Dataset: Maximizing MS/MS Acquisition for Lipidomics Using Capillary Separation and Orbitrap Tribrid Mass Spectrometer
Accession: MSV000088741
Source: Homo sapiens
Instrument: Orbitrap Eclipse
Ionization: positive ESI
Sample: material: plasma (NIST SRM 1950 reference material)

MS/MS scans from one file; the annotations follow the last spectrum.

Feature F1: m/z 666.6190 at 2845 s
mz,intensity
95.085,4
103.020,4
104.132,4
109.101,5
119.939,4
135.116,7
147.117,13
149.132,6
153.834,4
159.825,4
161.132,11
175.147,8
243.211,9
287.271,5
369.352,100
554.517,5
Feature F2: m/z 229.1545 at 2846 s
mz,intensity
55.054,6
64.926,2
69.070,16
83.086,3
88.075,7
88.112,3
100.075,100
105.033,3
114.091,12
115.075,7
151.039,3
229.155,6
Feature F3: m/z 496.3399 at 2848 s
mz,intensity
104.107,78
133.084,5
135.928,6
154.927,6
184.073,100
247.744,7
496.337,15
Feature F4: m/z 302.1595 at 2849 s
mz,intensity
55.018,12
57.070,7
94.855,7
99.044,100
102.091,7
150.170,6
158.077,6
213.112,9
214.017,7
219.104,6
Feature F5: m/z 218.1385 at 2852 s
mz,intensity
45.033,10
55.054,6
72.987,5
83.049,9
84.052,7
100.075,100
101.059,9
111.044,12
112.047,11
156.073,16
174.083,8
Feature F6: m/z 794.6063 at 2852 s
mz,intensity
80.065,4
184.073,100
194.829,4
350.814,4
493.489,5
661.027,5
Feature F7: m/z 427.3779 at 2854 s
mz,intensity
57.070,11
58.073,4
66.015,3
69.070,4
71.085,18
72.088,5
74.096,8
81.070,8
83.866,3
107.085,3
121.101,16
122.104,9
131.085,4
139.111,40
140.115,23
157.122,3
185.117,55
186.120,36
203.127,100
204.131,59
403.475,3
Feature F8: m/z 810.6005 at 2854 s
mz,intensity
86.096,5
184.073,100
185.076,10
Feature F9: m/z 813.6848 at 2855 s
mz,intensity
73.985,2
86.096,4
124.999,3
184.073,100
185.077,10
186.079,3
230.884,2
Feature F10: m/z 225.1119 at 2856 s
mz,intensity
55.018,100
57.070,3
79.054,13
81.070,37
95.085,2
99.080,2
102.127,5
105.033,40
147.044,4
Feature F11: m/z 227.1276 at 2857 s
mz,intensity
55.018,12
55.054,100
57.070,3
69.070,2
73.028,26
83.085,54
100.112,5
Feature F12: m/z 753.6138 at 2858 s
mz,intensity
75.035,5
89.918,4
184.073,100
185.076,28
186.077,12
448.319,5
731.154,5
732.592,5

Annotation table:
F1 (666.6190): Lipid: CE 18:2 (C45H76O2, [M+NH4]+).
Fragment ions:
  109.101 C8H13+
  135.116 C10H15+
  147.117 C11H15+
  149.132 C11H17+
  161.132 C12H17+
  175.147 C13H19+
  243.211 C18H27+
  369.352 C27H45+
F2 (229.1545): Tentative composition C11H21N2O3+.
Fragment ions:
  55.054 C4H7+
  69.070 C5H9+
  88.075 C4H10NO+
  100.075 C5H10NO+
  114.091 C6H12NO+
  115.075 C6H11O2+
  229.155 precursor
F3 (496.3399): lysophosphatidylcholine; LPC 16:0; C24H50NO7P; [M+H]+.
Fragment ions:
  104.107 C5H14NO+
  184.073 C5H15NO4P+
  496.337 precursor
F4 (302.1595): C14H24NO6+; most likely C14H20O6 as [M+NH4]+. No structure assigned.
Fragment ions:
  55.018 C3H3O+
  57.070 C4H9+
  99.044 C5H7O2+
  213.112 C11H17O4+ loss of C3H7NO2
F5 (218.1385): Composition C10H20NO4+; not identified further.
Fragment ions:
  45.033 C2H5O+
  55.054 C4H7+
  83.049 C5H7O+
  100.075 C5H10NO+
  101.059 C5H9O2+
  111.044 C6H7O2+
F6 (794.6063): [M+H]+ of PC O-38:5, C46H84NO7P (rule-based lipid annotation).
Fragment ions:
  184.073 C5H15NO4P+
F7 (427.3779): C26H51O4+; most likely C26H50O4 as [M+H]+. No structure assigned.
Possible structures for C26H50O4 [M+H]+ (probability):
  bis (2ethylhexyl) sebacate, CCCCC(CC)COC(=O)CCCCCCCCC(=O)OCC(CC)CCCC 0.10
  Dioctyl sebacate, CCCCCCCCOC(=O)CCCCCCCCC(=O)OCCCCCCCC 0.10
  bis(6-methylheptyl) decanedioate, CC(C)CCCCCOC(=O)CCCCCCCCC(=O)OCCCCCC(C)C 0.03
  none of these 0.77
Fragment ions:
  57.070 C4H9+
  71.085 C5H11+
  81.070 C6H9+
  121.101 C9H13+
  139.111 C9H15O+
  185.117 C10H17O3+
  203.127 C10H19O4+
F8 (810.6005): Lipid: PC 38:4 (C46H84NO8P, [M+H]+).
Fragment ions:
  86.096 C5H12N+
  184.073 C5H15NO4P+
F9 (813.6848): [M+H]+ of SM 42:2;O2, C47H93N2O6P (rule-based lipid annotation).
Fragment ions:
  184.073 C5H15NO4P+
F10 (225.1119): C12H17O4+; most likely C12H16O4 as [M+H]+. No structure assigned.
Possible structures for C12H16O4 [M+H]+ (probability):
  (2-prop-2-enoyloxycyclohexyl) prop-2-enoate, C=CC(=O)OC1CCCCC1OC(=O)C=C 0.10
  (4-prop-2-enoyloxycyclohexyl) prop-2-enoate, C=CC(=O)OC1CCC(OC(=O)C=C)CC1 0.08
  (3-prop-2-enoyloxycyclohexyl) prop-2-enoate, C=CC(=O)OC1CCCC(OC(=O)C=C)C1 0.03
  none of these 0.79
Fragment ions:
  55.018 C3H3O+
  79.054 C6H7+
  81.070 C6H9+
  105.033 C7H5O+
F11 (227.1276): C12H19O4+; most likely C12H18O4 as [M+H]+. No structure assigned.
Possible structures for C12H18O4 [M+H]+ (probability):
  1,6-Bis(acryloyloxy)hexane, C=CC(=O)OCCCCCCOC(=O)C=C 0.49
  (3-methyl-5-prop-2-enoyloxypentyl) prop-2-enoate, C=CC(=O)OCCC(C)CCOC(=O)C=C 0.07
  2-prop-2-enoyloxyhexyl prop-2-enoate, C=CC(=O)OCC(CCCC)OC(=O)C=C 0.04
  5-prop-2-enoyloxyhexyl prop-2-enoate, C=CC(=O)OCCCCC(C)OC(=O)C=C 0.04
  none of these 0.36
Fragment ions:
  55.018 C3H3O+
  55.054 C4H7+
  73.028 C3H5O2+
  83.085 C6H11+
F12 (753.6138): Unknown.
